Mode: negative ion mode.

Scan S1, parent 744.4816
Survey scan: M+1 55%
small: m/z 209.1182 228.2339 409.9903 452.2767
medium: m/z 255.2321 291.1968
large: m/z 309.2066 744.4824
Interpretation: C39H71NO10P-; most likely C39H72NO10P as [M-H]-. No structure assigned. Likely class: Glycerophospholipids. (p = 0.98). Observed at 471 s. CE 21.5.

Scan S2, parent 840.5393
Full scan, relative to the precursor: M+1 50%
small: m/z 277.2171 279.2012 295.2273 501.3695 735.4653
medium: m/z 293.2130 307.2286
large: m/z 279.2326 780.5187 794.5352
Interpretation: The ion is C45H79NO11P-. Likely class: Glycerophospholipids. (p = 0.99). Observed at 473 s. CE 21.5.

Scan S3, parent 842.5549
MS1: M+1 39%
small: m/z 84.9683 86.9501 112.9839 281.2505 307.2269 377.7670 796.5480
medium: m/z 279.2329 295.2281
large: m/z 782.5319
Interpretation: The ion is C45H81NO11P-. Likely class: Glycerophospholipids. (p = 0.99). Observed at 529 s. CE 21.5.

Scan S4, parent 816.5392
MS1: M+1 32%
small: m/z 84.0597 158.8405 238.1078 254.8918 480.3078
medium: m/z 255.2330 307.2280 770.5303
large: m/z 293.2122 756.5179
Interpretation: The ion is C43H79NO11P-. (p = 0.99). Observed at 533 s. CE 21.5.

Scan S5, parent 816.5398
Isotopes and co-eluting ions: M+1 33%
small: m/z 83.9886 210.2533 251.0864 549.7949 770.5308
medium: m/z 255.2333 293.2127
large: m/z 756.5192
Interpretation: The ion is C43H79NO11P-. Likely class: Glycerophospholipids. (p = 0.99). Observed at 553 s. CE 21.5.

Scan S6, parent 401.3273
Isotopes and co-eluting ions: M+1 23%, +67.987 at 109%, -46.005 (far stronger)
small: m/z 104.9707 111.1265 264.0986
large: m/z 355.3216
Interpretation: The ion is C23H45O5-. (p = 0.97). Observed at 594 s. CE 21.5.

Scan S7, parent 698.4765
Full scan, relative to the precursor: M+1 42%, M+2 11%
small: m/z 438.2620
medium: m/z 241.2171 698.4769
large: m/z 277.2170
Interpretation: Fragments: 277.2170 C18H29O2-, 241.2171 C15H29O2-. Best ion formula, uncertain: C38H69NO8P-. Observed at 654 s. CE 21.5.

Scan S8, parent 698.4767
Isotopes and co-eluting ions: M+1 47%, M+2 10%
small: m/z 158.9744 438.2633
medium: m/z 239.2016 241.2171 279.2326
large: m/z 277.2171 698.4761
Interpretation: Lipid: PE 33:3 (C38H70NO8P, [M-H]-). Observed at 676 s. CE 21.5.

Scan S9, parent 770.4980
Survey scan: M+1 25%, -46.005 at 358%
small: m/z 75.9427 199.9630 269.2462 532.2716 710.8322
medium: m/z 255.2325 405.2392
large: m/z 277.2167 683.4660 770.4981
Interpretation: The ion is C41H73NO10P-. Likely class: Glycerophospholipids. (p = 1.00). Observed at 682 s. CE 21.5.

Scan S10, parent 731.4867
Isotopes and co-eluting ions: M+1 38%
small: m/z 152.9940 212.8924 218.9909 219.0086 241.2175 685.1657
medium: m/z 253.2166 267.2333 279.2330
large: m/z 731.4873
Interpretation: Best ion formula, uncertain: C39H72O10P-. Observed at 683 s. CE 21.5.

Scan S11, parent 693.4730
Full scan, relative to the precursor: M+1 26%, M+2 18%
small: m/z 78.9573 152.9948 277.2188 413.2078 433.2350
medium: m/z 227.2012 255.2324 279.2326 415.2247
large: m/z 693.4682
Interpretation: Lipid: PG 14:0_16:0 (C36H71O10P, [M-H]-). The spectrum gives chain length, not branching or attachment site. Observed at 693 s. CE 21.5.

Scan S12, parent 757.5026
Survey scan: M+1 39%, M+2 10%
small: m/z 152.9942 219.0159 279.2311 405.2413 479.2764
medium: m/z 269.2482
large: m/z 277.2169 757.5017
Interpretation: C41H74O10P-; most likely C41H75O10P as [M-H]-. No structure assigned. Likely class: Glycerophospholipids. (p = 1.00). Observed at 696 s. CE 21.5.

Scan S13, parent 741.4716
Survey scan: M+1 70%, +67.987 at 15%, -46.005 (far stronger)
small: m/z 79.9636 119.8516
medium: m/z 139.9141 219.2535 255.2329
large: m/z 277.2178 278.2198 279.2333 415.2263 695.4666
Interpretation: Peaks explained: 695.4666 C39H68O8P-, 415.2263 C21H36O6P-, 279.2333 C18H31O2-, 277.2178 C18H29O2-, 255.2329 C16H31O2-. The ion is C40H70O10P-. Likely class: Glycerophospholipids. (p = 0.97). Observed at 712 s. CE 21.5.

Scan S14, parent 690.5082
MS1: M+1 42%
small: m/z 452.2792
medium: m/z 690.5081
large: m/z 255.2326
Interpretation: C37H73NO8P-; most likely C37H74NO8P as [M-H]-. No structure assigned. Likely class: Glycerophospholipids. (p = 0.99). Observed at 891 s. CE 21.5.

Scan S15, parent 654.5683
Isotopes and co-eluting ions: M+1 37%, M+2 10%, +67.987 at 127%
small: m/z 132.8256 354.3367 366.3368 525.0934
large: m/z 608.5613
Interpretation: Assigned ions: 608.5613 C38H74NO4-, 354.3367 C22H44NO2-. The ion is C39H76NO6-. Likely class: Sphingolipids. (p = 1.00). Observed at 1012 s. CE 21.5.

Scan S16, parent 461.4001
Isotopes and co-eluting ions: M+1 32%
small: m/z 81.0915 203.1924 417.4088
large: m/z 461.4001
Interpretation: The ion is C30H53O3-. Likely class: Fatty Acyls. (p = 0.90). Observed at 1040 s. CE 21.5.

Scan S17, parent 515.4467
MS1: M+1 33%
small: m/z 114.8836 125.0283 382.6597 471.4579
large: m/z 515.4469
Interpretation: The ion is C34H59O3-. (p = 0.92). Observed at 1048 s. CE 21.5.

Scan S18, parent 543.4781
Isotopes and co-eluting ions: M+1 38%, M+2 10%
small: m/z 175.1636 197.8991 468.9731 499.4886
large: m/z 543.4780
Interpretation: The ion is C36H63O3-. (p = 0.94). Observed at 1157 s. CE 21.5.

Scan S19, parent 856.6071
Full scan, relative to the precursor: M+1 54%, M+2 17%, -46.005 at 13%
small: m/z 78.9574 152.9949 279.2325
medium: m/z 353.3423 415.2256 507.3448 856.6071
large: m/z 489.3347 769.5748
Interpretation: PS 18:2_23:0, C47H88NO10P, [M-H]-; phosphatidylserine by its class-specific fragments. Observed at 1180 s. CE 21.5.

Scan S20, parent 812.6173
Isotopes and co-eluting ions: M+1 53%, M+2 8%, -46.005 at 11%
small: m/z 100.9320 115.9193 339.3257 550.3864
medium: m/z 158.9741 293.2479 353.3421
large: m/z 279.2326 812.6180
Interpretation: The ion is C46H87NO8P-. Likely class: Glycerophospholipids. (p = 0.97). Observed at 1257 s. CE 21.5.

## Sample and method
Organism: Solanum lycopersicum
Instrument: Thermo Q Exactive Plus Orbitrap
Study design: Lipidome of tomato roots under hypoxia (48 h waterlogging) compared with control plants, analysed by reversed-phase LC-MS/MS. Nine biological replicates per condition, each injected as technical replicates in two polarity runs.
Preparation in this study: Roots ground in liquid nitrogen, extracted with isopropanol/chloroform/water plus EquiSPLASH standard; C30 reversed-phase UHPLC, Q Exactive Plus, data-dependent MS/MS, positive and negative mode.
Treatment: hypoxia (48 h waterlogging)
Strain: Moneymaker
Extract: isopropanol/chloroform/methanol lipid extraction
Material: roots
Method: C30 reversed phase, negative mode
Title: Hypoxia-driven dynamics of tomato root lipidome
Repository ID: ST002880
